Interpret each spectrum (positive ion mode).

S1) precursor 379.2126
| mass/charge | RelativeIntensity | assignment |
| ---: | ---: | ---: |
| 149.0613 | 32 | C9H9O2+ |
| 165.0917 | 13 | C10H13O2+ |
| 171.0296 | 14 | C7H7O5+ |
| 175.0772 | 22 | C11H11O2+ |
| 189.0924 | 13 | C12H13O2+ |
| 191.0713 | 30 | C11H11O3+ |
| 193.0497 | 33 | C10H9O4+ |
| 205.0883 | 11 |  |
| 207.1029 | 15 | C12H15O3+ |
| 209.0808 | 15 | C11H13O4+ |
| 217.0868 | 46 | C13H13O3+ |
| 217.1230 | 28 | C14H17O2+ |
| 219.0662 | 14 | C12H11O4+ |
| 221.0818 | 21 | C12H13O4+ |
| 223.0968 | 12 | C12H15O4+ |
| 225.0762 | 12 | C11H13O5+ |
| 229.0870 | 13 |  |
| 229.1213 | 12 |  |
| 231.1393 | 26 | C15H19O2+ |
| 235.0972 | 60 | C13H15O4+ |
| 235.1335 | 17 | C14H19O3+ |
| 236.0997 | 13 |  |
| 249.1492 | 35 | C15H21O3+ |
| 257.1192 | 22 |  |
| 259.1329 | 29 | C16H19O3+ |
| 271.1332 | 48 |  |
| 273.1495 | 22 | C17H21O3+ |
| 275.1288 | 69 | C16H19O4+ |
| 277.1432 | 16 |  |
| 289.1447 | 60 | C17H21O4+ (C4H10O2 lost) |
| 291.1575 | 14 |  |
| 307.1544 | 100 | C17H23O5+ (C4H8O lost) |
| 308.1578 | 19 |  |
| 325.1785 | 13 |  |
| 343.1917 | 37 | C21H27O4+ (2 H2O lost) |
| 361.2026 | 39 | C21H29O5+ (H2O lost) |
Which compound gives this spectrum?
Composition C21H31O6+; not identified further. Eluted at 6.4 min.

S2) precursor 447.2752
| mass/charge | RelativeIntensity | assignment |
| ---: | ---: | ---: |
| 213.1288 | 9 | C15H17O+ |
| 217.1222 | 9 |  |
| 221.0819 | 43 | C12H13O4+ |
| 229.1242 | 10 | C15H17O2+ |
| 231.1385 | 14 | C15H19O2+ |
| 233.1187 | 12 | C14H17O3+ |
| 239.0923 | 47 | C12H15O5+ |
| 243.1392 | 11 | C16H19O2+ |
| 247.1340 | 13 | C15H19O3+ |
| 251.0925 | 13 | C13H15O5+ |
| 257.1170 | 10 |  |
| 259.1340 | 20 | C16H19O3+ |
| 261.1502 | 11 | C16H21O3+ |
| 265.1441 | 15 | C15H21O4+ |
| 271.1331 | 12 | C17H19O3+ |
| 273.1133 | 11 | C16H17O4+ |
| 273.1493 | 10 | C17H21O3+ |
| 275.1285 | 26 | C16H19O4+ |
| 275.2015 | 10 | C18H27O2+ |
| 277.1437 | 17 | C16H21O4+ |
| 289.1450 | 11 | C17H21O4+ |
| 293.1391 | 100 | C16H21O5+ |
| 294.1426 | 17 |  |
| 301.1807 | 11 | C19H25O3+ |
| 311.1497 | 42 | C16H23O6+ |
| 315.1956 | 12 | C20H27O3+ |
| 325.1821 | 9 |  |
| 327.1965 | 21 | C21H27O3+ |
| 343.1914 | 24 | C21H27O4+ |
| 345.1740 | 9 |  |
| 345.2061 | 21 | C21H29O4+ |
| 361.2022 | 15 | C21H29O5+ (C5H10O lost) |
| 411.2545 | 11 | C26H35O4+ (2 H2O lost) |
| 429.2643 | 11 | C26H37O5+ (H2O lost) |
| 431.2444 | 18 | C25H35O6+ (CH4 lost) |
| 447.2753 | 34 | C26H39O6+ (precursor) |
Best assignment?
Likely formula C26H38O6 ([M+H]+, ion C26H39O6+). Eluted at 6.4 min.

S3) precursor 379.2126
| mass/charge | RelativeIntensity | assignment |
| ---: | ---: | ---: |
| 175.0770 | 14 | C11H11O2+ |
| 179.0348 | 22 | C9H7O4+ |
| 179.0711 | 19 | C10H11O3+ |
| 191.0708 | 11 | C11H11O3+ |
| 203.0707 | 16 | C12H11O3+ |
| 205.0874 | 13 | C12H13O3+ |
| 207.0659 | 24 | C11H11O4+ |
| 217.0866 | 35 | C13H13O3+ |
| 217.1227 | 15 | C14H17O2+ |
| 221.0816 | 94 | C12H13O4+ |
| 222.0839 | 9 |  |
| 223.0966 | 10 | C12H15O4+ |
| 229.0872 | 12 |  |
| 229.1220 | 11 |  |
| 231.1384 | 11 | C15H19O2+ |
| 235.0968 | 39 | C13H15O4+ |
| 239.0925 | 28 | C12H15O5+ |
| 243.1397 | 9 | C16H19O2+ |
| 251.0923 | 12 | C13H15O5+ |
| 252.1257 | 9 |  |
| 257.1171 | 12 |  |
| 259.1345 | 15 | C16H19O3+ |
| 271.1340 | 54 |  |
| 272.1351 | 14 |  |
| 275.1289 | 38 | C16H19O4+ |
| 277.1447 | 12 | C16H21O4+ |
| 287.1281 | 10 |  |
| 289.1443 | 100 | C17H21O4+ (C4H10O2 lost) |
| 290.1476 | 15 |  |
| 293.1387 | 50 | C16H21O5+ (C5H10O lost) |
| 307.1552 | 50 | C17H23O5+ (C4H8O lost) |
| 308.1594 | 10 |  |
| 325.1816 | 11 | C21H25O3+ (3 H2O lost) |
| 343.1924 | 30 | C21H27O4+ (2 H2O lost) |
| 361.2013 | 49 | C21H29O5+ (H2O lost) |
| 379.2141 | 12 | C21H31O6+ (precursor) |
Best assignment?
Composition C21H31O6+; not identified further. Eluted at 6.4 min.

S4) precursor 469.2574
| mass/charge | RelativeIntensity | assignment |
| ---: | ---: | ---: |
| 303.1206 | 7 | C15H20NaO5+ |
| 331.1162 | 100 | C16H20NaO6+ |
| 332.1223 | 57 |  |
| 333.1289 | 11 |  |
| 454.2588 | 6 |  |
| 469.2567 | 68 | C26H38NaO6+ (precursor) |
Identity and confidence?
Likely formula C26H38O6 ([M+Na]+, ion C26H38NaO6+). Eluted at 6.4 min.

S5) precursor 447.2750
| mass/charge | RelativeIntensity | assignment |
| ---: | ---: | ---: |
| 189.1291 | 9 | C13H17O+ |
| 203.1434 | 8 | C14H19O+ |
| 213.1267 | 10 |  |
| 217.1236 | 9 | C14H17O2+ |
| 221.0815 | 54 | C12H13O4+ |
| 229.1233 | 13 | C15H17O2+ |
| 231.1383 | 13 | C15H19O2+ |
| 239.0928 | 47 | C12H15O5+ |
| 241.1237 | 10 | C16H17O2+ |
| 243.1387 | 10 | C16H19O2+ |
| 247.1340 | 13 | C15H19O3+ |
| 251.0919 | 11 | C13H15O5+ |
| 255.1401 | 9 | C17H19O2+ |
| 257.1174 | 13 | C16H17O3+ |
| 259.1339 | 17 | C16H19O3+ |
| 261.1492 | 11 | C16H21O3+ |
| 265.1454 | 14 | C15H21O4+ |
| 271.1335 | 13 | C17H19O3+ |
| 275.1294 | 36 | C16H19O4+ |
| 275.2005 | 9 | C18H27O2+ |
| 277.1451 | 19 | C16H21O4+ |
| 289.1449 | 12 | C17H21O4+ |
| 293.1393 | 100 | C16H21O5+ |
| 294.1422 | 23 |  |
| 299.2002 | 9 |  |
| 309.1847 | 9 |  |
| 311.1505 | 41 | C16H23O6+ |
| 315.1977 | 15 | C20H27O3+ |
| 325.1802 | 10 |  |
| 327.1974 | 28 | C21H27O3+ |
| 343.1913 | 17 | C21H27O4+ |
| 345.2056 | 26 |  |
| 361.2011 | 9 | C21H29O5+ (C5H10O lost) |
| 411.2526 | 14 |  |
| 429.2657 | 12 | C26H37O5+ (H2O lost) |
| 447.2752 | 34 | C26H39O6+ (precursor) |
What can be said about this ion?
Composition C26H39O6+; not identified further. Eluted at 6.5 min.

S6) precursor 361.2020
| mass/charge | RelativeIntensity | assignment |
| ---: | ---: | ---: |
| 121.0659 | 21 | C8H9O+ |
| 135.0810 | 23 | C9H11O+ |
| 147.0830 | 14 |  |
| 149.0611 | 70 | C9H9O2+ |
| 161.0602 | 39 | C10H9O2+ |
| 161.1349 | 14 |  |
| 163.0747 | 15 |  |
| 175.0770 | 38 | C11H11O2+ |
| 179.0706 | 19 | C10H11O3+ |
| 189.1281 | 49 | C13H17O+ |
| 191.0714 | 48 | C11H11O3+ |
| 203.0704 | 100 | C12H11O3+ |
| 204.0756 | 13 |  |
| 205.0844 | 14 |  |
| 209.1542 | 19 | C13H21O2+ |
| 217.0892 | 16 |  |
| 217.1235 | 98 | C14H17O2+ |
| 219.0656 | 13 | C12H11O4+ |
| 221.0819 | 19 | C12H13O4+ |
| 229.1240 | 13 | C15H17O2+ |
| 231.0681 | 13 |  |
| 231.1380 | 24 | C15H19O2+ |
| 235.1327 | 38 |  |
| 241.1238 | 21 | C16H17O2+ |
| 257.1154 | 14 |  |
| 259.1334 | 78 | C16H19O3+ |
| 269.1186 | 21 |  |
| 275.1267 | 43 |  |
| 277.1408 | 18 |  |
| 287.1287 | 45 | C17H19O4+ (C4H10O lost) |
| 289.1416 | 22 |  |
| 293.1419 | 16 |  |
| 315.1962 | 13 | C20H27O3+ (CH2O2 lost) |
| 325.1820 | 20 | C21H25O3+ (2 H2O lost) |
| 343.1905 | 23 | C21H27O4+ (H2O lost) |
| 361.2013 | 21 | C21H29O5+ (precursor) |
What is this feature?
Composition C21H29O5+; not identified further. May be an in-source fragment of S1. Eluted at 6.5 min.

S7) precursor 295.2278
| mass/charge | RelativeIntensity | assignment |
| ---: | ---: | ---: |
| 71.0144 | 5 |  |
| 85.0652 | 8 | C5H9O+ |
| 93.0712 | 7 | C7H9+ |
| 95.0866 | 47 | C7H11+ |
| 96.0902 | 4 |  |
| 105.0709 | 7 | C8H9+ |
| 107.0867 | 12 | C8H11+ |
| 109.0657 | 15 | C7H9O+ |
| 109.1016 | 6 | C8H13+ |
| 111.0820 | 6 | C7H11O+ |
| 119.0866 | 7 | C9H11+ |
| 121.0653 | 4 | C8H9O+ |
| 121.1015 | 8 | C9H13+ |
| 123.0818 | 31 | C8H11O+ |
| 127.0760 | 100 | C7H11O2+ |
| 128.0802 | 6 |  |
| 133.1025 | 4 | C10H13+ |
| 135.1170 | 4 | C10H15+ |
| 137.0968 | 16 | C9H13O+ |
| 139.0758 | 6 | C8H11O2+ |
| 149.1335 | 9 | C11H17+ |
| 159.1178 | 7 | C12H15+ |
| 167.1429 | 5 | C11H19O+ |
| 175.1470 | 4 |  |
| 177.1279 | 12 | C12H17O+ |
| 193.1589 | 18 | C13H21O+ |
| 195.1396 | 8 | C12H19O2+ |
| 221.1546 | 6 | C14H21O2+ (C4H10O lost) |
| 295.2258 | 4 | C18H31O3+ (precursor) |
What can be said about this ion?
Composition C18H31O3+; not identified further. Eluted at 6.5 min.

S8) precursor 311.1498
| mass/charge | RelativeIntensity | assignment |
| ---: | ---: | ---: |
| 147.0808 | 4 | C10H11O+ |
| 155.0349 | 5 | C7H7O4+ |
| 167.0348 | 5 | C8H7O4+ |
| 169.0509 | 5 | C8H9O4+ |
| 175.0758 | 12 | C11H11O2+ |
| 179.0349 | 28 | C9H7O4+ |
| 179.0707 | 14 | C10H11O3+ |
| 183.0297 | 18 | C8H7O5+ |
| 191.0346 | 5 |  |
| 195.0298 | 6 | C9H7O5+ |
| 197.0455 | 8 | C9H9O5+ |
| 203.0718 | 16 |  |
| 205.0854 | 6 |  |
| 219.0659 | 7 |  |
| 221.0816 | 100 | C12H13O4+ (C4H10O2 lost) |
| 222.0851 | 10 |  |
| 233.0805 | 4 |  |
| 239.0921 | 78 | C12H15O5+ (C4H8O lost) |
| 240.0956 | 7 |  |
| 251.0929 | 9 | C13H15O5+ (C3H8O lost) |
| 275.1288 | 11 | C16H19O4+ (2 H2O lost) |
| 293.1392 | 12 | C16H21O5+ (H2O lost) |
| 311.1495 | 45 | C16H23O6+ (precursor) |
Identity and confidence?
Likely formula C16H22O6 ([M+H]+, ion C16H23O6+). Eluted at 6.5 min.

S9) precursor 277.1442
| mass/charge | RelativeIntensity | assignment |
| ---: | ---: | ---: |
| 119.0859 | 4 | C9H11+ |
| 129.0711 | 5 | C10H9+ |
| 141.0188 | 5 | C6H5O4+ |
| 147.0808 | 14 | C10H11O+ |
| 151.0395 | 10 | C8H7O3+ |
| 157.0667 | 4 |  |
| 161.0244 | 4 | C9H5O3+ |
| 165.0924 | 5 | C10H13O2+ |
| 175.0766 | 22 | C11H11O2+ |
| 178.0271 | 14 | C9H6O4+• |
| 179.0347 | 51 | C9H7O4+ (C7H14 lost) |
| 179.0707 | 21 | C10H11O3+ (C6H10O lost) |
| 193.0498 | 4 | C10H9O4+ (C6H12 lost) |
| 193.0863 | 16 | C11H13O3+ (C5H8O lost) |
| 203.0702 | 22 | C12H11O3+ (C4H10O lost) |
| 206.0579 | 6 |  |
| 221.0813 | 100 | C12H13O4+ (C4H8 lost) |
| 222.0852 | 12 |  |
Identity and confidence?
Composition C16H21O4+; not identified further. Possibly an in-source product of S5. Eluted at 6.5 min.

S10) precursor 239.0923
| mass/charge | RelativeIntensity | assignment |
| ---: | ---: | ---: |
| 129.0717 | 4 |  |
| 139.0400 | 31 | C7H7O3+ |
| 147.0810 | 6 | C10H11O+ (C2H4O4 lost) |
| 155.0345 | 12 | C7H7O4+ (C5H8O lost) |
| 167.0349 | 100 | C8H7O4+ (C4H8O lost) |
| 168.0380 | 6 |  |
| 175.0761 | 7 | C11H11O2+ (CH2O2 + H2O lost) |
| 179.0343 | 18 | C9H7O4+ (C3H8O lost) |
| 179.0704 | 8 | C10H11O3+ (C2H4O2 lost) |
| 203.0732 | 7 |  |
| 221.0807 | 10 |  |
Which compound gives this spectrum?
Composition C12H15O5+; not identified further. Eluted at 6.5 min.

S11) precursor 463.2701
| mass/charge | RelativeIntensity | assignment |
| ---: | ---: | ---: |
| 165.0555 | 32 | C9H9O3+ |
| 191.1079 | 60 | C12H15O2+ |
| 217.0866 | 32 | C13H13O3+ |
| 233.1185 | 25 | C14H17O3+ |
| 235.0979 | 37 | C13H15O4+ |
| 245.1172 | 28 | C15H17O3+ |
| 247.1333 | 32 | C15H19O3+ |
| 257.1176 | 27 | C16H17O3+ |
| 257.1548 | 33 | C17H21O2+ |
| 259.0970 | 87 | C15H15O4+ |
| 259.1335 | 26 | C16H19O3+ |
| 273.1484 | 26 | C17H21O3+ |
| 275.1295 | 72 | C16H19O4+ |
| 285.1497 | 28 | C18H21O3+ |
| 287.1282 | 35 | C17H19O4+ |
| 289.1444 | 33 | C17H21O4+ |
| 293.1393 | 41 | C16H21O5+ |
| 301.1433 | 48 | C18H21O4+ |
| 303.1265 | 25 |  |
| 303.1593 | 49 | C18H23O4+ |
| 305.1382 | 28 |  |
| 319.1558 | 53 | C18H23O5+ |
| 328.1677 | 30 | C20H24O4+• |
| 341.1750 | 34 |  |
| 341.2124 | 29 | C22H29O3+ |
| 343.1933 | 41 | C21H27O4+ |
| 359.1862 | 62 | C21H27O5+ |
| 361.2018 | 25 | C21H29O5+ |
| 377.1981 | 26 | C21H29O6+ (C5H10O lost) |
| 409.2369 | 25 |  |
| 427.2480 | 73 | C26H35O5+ (2 H2O lost) |
| 443.2445 | 80 |  |
| 444.2471 | 26 |  |
| 445.2592 | 69 | C26H37O6+ (H2O lost) |
| 446.2667 | 25 | C26H38O6+• |
| 463.2694 | 100 | C26H39O7+ (precursor) |
What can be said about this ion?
Likely formula C26H38O7 ([M+H]+, ion C26H39O7+). Eluted at 6.5 min.

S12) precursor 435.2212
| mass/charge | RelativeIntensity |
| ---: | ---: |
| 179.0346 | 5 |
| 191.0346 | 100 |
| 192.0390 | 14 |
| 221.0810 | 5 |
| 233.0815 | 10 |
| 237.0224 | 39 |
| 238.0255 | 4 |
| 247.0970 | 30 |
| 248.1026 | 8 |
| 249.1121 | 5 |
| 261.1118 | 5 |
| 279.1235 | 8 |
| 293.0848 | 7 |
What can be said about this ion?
Unassigned. Eluted at 6.6 min.

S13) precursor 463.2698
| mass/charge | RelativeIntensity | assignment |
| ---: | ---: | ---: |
| 113.0609 | 66 | C6H9O2+ |
| 189.1283 | 29 | C13H17O+ |
| 191.0718 | 27 | C11H11O3+ |
| 209.0816 | 82 | C11H13O4+ |
| 210.0886 | 23 | C11H14O4+• |
| 220.0731 | 53 | C12H12O4+• |
| 221.0810 | 33 | C12H13O4+ |
| 229.1227 | 22 | C15H17O2+ |
| 231.1384 | 36 | C15H19O2+ |
| 245.1183 | 26 | C15H17O3+ |
| 247.1333 | 59 | C15H19O3+ |
| 249.1487 | 25 | C15H21O3+ |
| 259.1337 | 37 | C16H19O3+ |
| 263.1288 | 33 | C15H19O4+ |
| 265.1442 | 41 | C15H21O4+ |
| 271.1339 | 26 | C17H19O3+ |
| 273.1495 | 27 | C17H21O3+ |
| 275.1283 | 38 | C16H19O4+ |
| 287.1287 | 63 | C17H19O4+ |
| 289.1441 | 57 | C17H21O4+ |
| 291.1241 | 25 | C16H19O5+ |
| 297.1852 | 32 | C20H25O2+ |
| 304.1318 | 100 | C17H20O5+• |
| 305.1387 | 97 | C17H21O5+ |
| 307.1554 | 39 | C17H23O5+ |
| 315.1956 | 55 | C20H27O3+ |
| 333.2064 | 22 | C20H29O4+ |
| 341.1764 | 39 |  |
| 343.1910 | 40 | C21H27O4+ |
| 357.2065 | 31 | C22H29O4+ |
| 359.1858 | 63 | C21H27O5+ |
| 376.1891 | 51 | C21H28O6+• |
| 377.1948 | 28 |  |
| 427.2491 | 40 | C26H35O5+ (2 H2O lost) |
| 445.2587 | 29 | C26H37O6+ (H2O lost) |
| 463.2691 | 55 | C26H39O7+ (precursor) |
Which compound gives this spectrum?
Likely formula C26H38O7 ([M+H]+, ion C26H39O7+). Eluted at 6.6 min.

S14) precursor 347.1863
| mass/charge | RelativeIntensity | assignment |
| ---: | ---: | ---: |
| 121.0663 | 7 | C8H9O+ |
| 149.1324 | 16 | C11H17+ |
| 171.1171 | 7 | C13H15+ |
| 175.0762 | 13 | C11H11O2+ |
| 177.0556 | 10 | C10H9O3+ |
| 179.0667 | 7 |  |
| 189.1290 | 12 | C13H17O+ |
| 191.0720 | 11 | C11H11O3+ |
| 193.0857 | 10 |  |
| 199.1130 | 9 | C14H15O+ |
| 201.1278 | 14 | C14H17O+ |
| 203.0738 | 9 |  |
| 205.0898 | 7 |  |
| 207.0663 | 100 | C11H11O4+ |
| 208.0711 | 12 |  |
| 215.1105 | 10 |  |
| 217.0889 | 10 |  |
| 217.1233 | 47 | C14H17O2+ |
| 218.1285 | 8 |  |
| 219.0647 | 8 |  |
| 221.0813 | 25 | C12H13O4+ |
| 223.0626 | 7 |  |
| 223.0945 | 7 |  |
| 225.0751 | 32 |  |
| 235.1347 | 14 | C14H19O3+ |
| 241.1225 | 10 | C16H17O2+ |
| 257.1185 | 10 | C16H17O3+ (C4H10O2 lost) |
| 259.1346 | 19 | C16H19O3+ (C4H8O2 lost) |
| 261.1090 | 7 |  |
| 269.1172 | 9 | C17H17O3+ (C3H10O2 lost) |
| 283.1702 | 7 | C19H23O2+ (CH2O2 + H2O lost) |
| 287.1310 | 15 |  |
| 311.1636 | 12 |  |
| 313.1814 | 13 |  |
| 329.1752 | 8 | C20H25O4+ (H2O lost) |
| 347.1846 | 22 | C20H27O5+ (precursor) |
Which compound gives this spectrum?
Composition C20H27O5+; not identified further. Eluted at 6.6 min.

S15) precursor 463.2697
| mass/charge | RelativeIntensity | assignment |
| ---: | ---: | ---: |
| 113.0602 | 58 | C6H9O2+ |
| 191.0716 | 20 | C11H11O3+ |
| 209.0819 | 60 | C11H13O4+ |
| 220.0737 | 36 | C12H12O4+• |
| 229.1249 | 21 |  |
| 231.1384 | 35 | C15H19O2+ |
| 233.1167 | 21 |  |
| 241.1227 | 20 | C16H17O2+ |
| 245.1181 | 20 | C15H17O3+ |
| 247.1323 | 50 |  |
| 249.1497 | 26 | C15H21O3+ |
| 257.1179 | 28 | C16H17O3+ |
| 259.1333 | 27 | C16H19O3+ |
| 263.1304 | 22 | C15H19O4+ |
| 264.1342 | 23 |  |
| 265.1436 | 26 | C15H21O4+ |
| 271.1349 | 25 | C17H19O3+ |
| 273.1506 | 21 | C17H21O3+ |
| 275.1278 | 35 | C16H19O4+ |
| 287.1292 | 46 | C17H19O4+ |
| 289.1443 | 51 | C17H21O4+ |
| 291.1229 | 23 | C16H19O5+ |
| 297.1858 | 29 | C20H25O2+ |
| 304.1321 | 85 | C17H20O5+• |
| 305.1387 | 61 | C17H21O5+ |
| 307.1555 | 31 | C17H23O5+ |
| 315.1959 | 50 | C20H27O3+ |
| 341.1770 | 32 |  |
| 343.1909 | 31 | C21H27O4+ |
| 357.2081 | 31 | C22H29O4+ |
| 359.1862 | 50 | C21H27O5+ |
| 376.1881 | 37 | C21H28O6+• |
| 377.1967 | 28 | C21H29O6+ (C5H10O lost) |
| 427.2493 | 39 | C26H35O5+ (2 H2O lost) |
| 445.2585 | 46 | C26H37O6+ (H2O lost) |
| 463.2700 | 100 | C26H39O7+ (precursor) |
What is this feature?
Composition C26H39O7+; not identified further. Eluted at 6.6 min.

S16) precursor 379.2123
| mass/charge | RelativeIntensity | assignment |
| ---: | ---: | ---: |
| 161.0586 | 5 |  |
| 167.0346 | 7 | C8H7O4+ |
| 171.0301 | 8 | C7H7O5+ |
| 175.0774 | 16 |  |
| 179.0349 | 16 | C9H7O4+ |
| 179.0707 | 13 | C10H11O3+ |
| 191.0704 | 8 | C11H11O3+ |
| 193.0513 | 6 | C10H9O4+ |
| 193.0864 | 5 | C11H13O3+ |
| 203.0712 | 16 | C12H11O3+ |
| 205.0498 | 46 | C11H9O4+ |
| 205.0891 | 5 |  |
| 209.0810 | 10 | C11H13O4+ |
| 217.0875 | 7 | C13H13O3+ |
| 217.1255 | 6 |  |
| 219.0630 | 5 |  |
| 221.0817 | 100 | C12H13O4+ |
| 222.0833 | 14 |  |
| 223.0927 | 6 |  |
| 229.0869 | 7 |  |
| 233.0811 | 6 | C13H13O4+ |
| 235.0962 | 7 |  |
| 235.1327 | 7 |  |
| 237.0756 | 6 |  |
| 239.0926 | 87 | C12H15O5+ |
| 240.0962 | 13 |  |
| 247.0974 | 6 | C14H15O4+ |
| 259.1383 | 7 |  |
| 261.1098 | 16 |  |
| 275.1302 | 19 | C16H19O4+ |
| 277.1454 | 7 | C16H21O4+ |
| 279.1216 | 6 |  |
| 293.1390 | 26 | C16H21O5+ (C5H10O lost) |
| 294.1443 | 7 |  |
| 305.1407 | 5 | C17H21O5+ (C4H10O lost) |
| 343.1914 | 7 | C21H27O4+ (2 H2O lost) |
Annotation?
Likely formula C21H30O6 ([M+H]+, ion C21H31O6+). Eluted at 6.8 min.

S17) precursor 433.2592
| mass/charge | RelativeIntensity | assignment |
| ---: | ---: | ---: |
| 113.0606 | 20 | C6H9O2+ |
| 167.0347 | 9 | C8H7O4+ |
| 177.0552 | 15 | C10H9O3+ |
| 179.0708 | 13 | C10H11O3+ |
| 195.0659 | 18 | C10H11O4+ |
| 197.0825 | 30 | C10H13O4+ |
| 203.0695 | 14 |  |
| 207.0670 | 23 | C11H11O4+ |
| 219.0664 | 31 | C12H11O4+ |
| 221.0816 | 39 | C12H13O4+ |
| 225.0774 | 30 | C11H13O5+ |
| 227.1073 | 11 | C15H15O2+ |
| 231.1016 | 17 | C14H15O3+ |
| 233.0834 | 15 |  |
| 239.0913 | 11 |  |
| 245.1176 | 25 | C15H17O3+ |
| 249.1142 | 11 | C14H17O4+ |
| 255.1014 | 36 |  |
| 257.1183 | 14 | C16H17O3+ |
| 259.1324 | 12 |  |
| 273.1134 | 100 | C16H17O4+ |
| 274.1167 | 17 |  |
| 275.1277 | 15 |  |
| 277.1444 | 15 | C16H21O4+ |
| 279.1245 | 8 | C15H19O5+ |
| 289.1088 | 9 | C16H17O5+ |
| 289.1435 | 17 | C17H21O4+ |
| 291.1234 | 71 | C16H19O5+ |
| 292.1261 | 10 |  |
| 301.1791 | 10 |  |
| 309.1336 | 40 | C16H21O6+ |
| 310.1362 | 11 |  |
| 329.1765 | 22 | C20H25O4+ |
| 347.1862 | 49 | C20H27O5+ (C5H10O lost) |
| 348.1890 | 10 |  |
| 365.1968 | 22 | C20H29O6+ (C5H8 lost) |
Best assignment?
Likely formula C25H36O6 ([M+H]+, ion C25H37O6+). Eluted at 6.9 min.

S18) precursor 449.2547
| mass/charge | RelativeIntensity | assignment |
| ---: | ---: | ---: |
| 167.0341 | 40 | C8H7O4+ |
| 195.0698 | 15 |  |
| 203.0693 | 15 |  |
| 203.1425 | 16 |  |
| 205.0852 | 19 |  |
| 215.1065 | 16 |  |
| 217.0844 | 26 |  |
| 217.1213 | 15 |  |
| 221.0811 | 82 | C12H13O4+ |
| 223.0953 | 26 |  |
| 225.0764 | 25 | C11H13O5+ |
| 229.1219 | 23 |  |
| 231.1376 | 17 |  |
| 233.0808 | 15 | C13H13O4+ |
| 233.1186 | 18 | C14H17O3+ |
| 235.0942 | 15 |  |
| 239.0919 | 100 | C12H15O5+ |
| 247.1336 | 33 | C15H19O3+ |
| 249.1479 | 16 |  |
| 257.1177 | 22 | C16H17O3+ |
| 259.1355 | 20 | C16H19O3+ |
| 265.1442 | 22 | C15H21O4+ |
| 271.1325 | 18 |  |
| 275.1276 | 49 |  |
| 277.1448 | 19 | C16H21O4+ |
| 289.1439 | 41 | C17H21O4+ |
| 293.1400 | 66 | C16H21O5+ |
| 294.1437 | 16 |  |
| 301.1809 | 28 | C19H25O3+ |
| 311.1467 | 20 |  |
| 319.1917 | 34 | C19H27O4+ |
| 335.1870 | 21 | C19H27O5+ |
| 343.1921 | 23 | C21H27O4+ |
| 345.1729 | 15 | C20H25O5+ |
| 361.2026 | 18 | C21H29O5+ (C4H8O2 lost) |
| 363.1804 | 17 | C20H27O6+ (C5H10O lost) |
Annotation?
Composition C25H37O7+; not identified further. Eluted at 7.0 min.

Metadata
Source given for the study: food fermentation metagenome
Instrument: maXis
Preparation in this study: Standard ethanol extraction; C18 reversed-phase UHPLC, Bruker maXis Impact, positive polarity data-dependent LC-MS/MS.
Sample metadata: extract: ethanol; material: Grain_mixtures_zoo_foods_other_plant; dose: 10 uL injection; food description: Styrian Golding hops pellet; method: maXis Impact, C18 RP-UHPLC, positive mode LC-MS/MS
Project: GFOP - Food - Plate4 fermented
MassIVE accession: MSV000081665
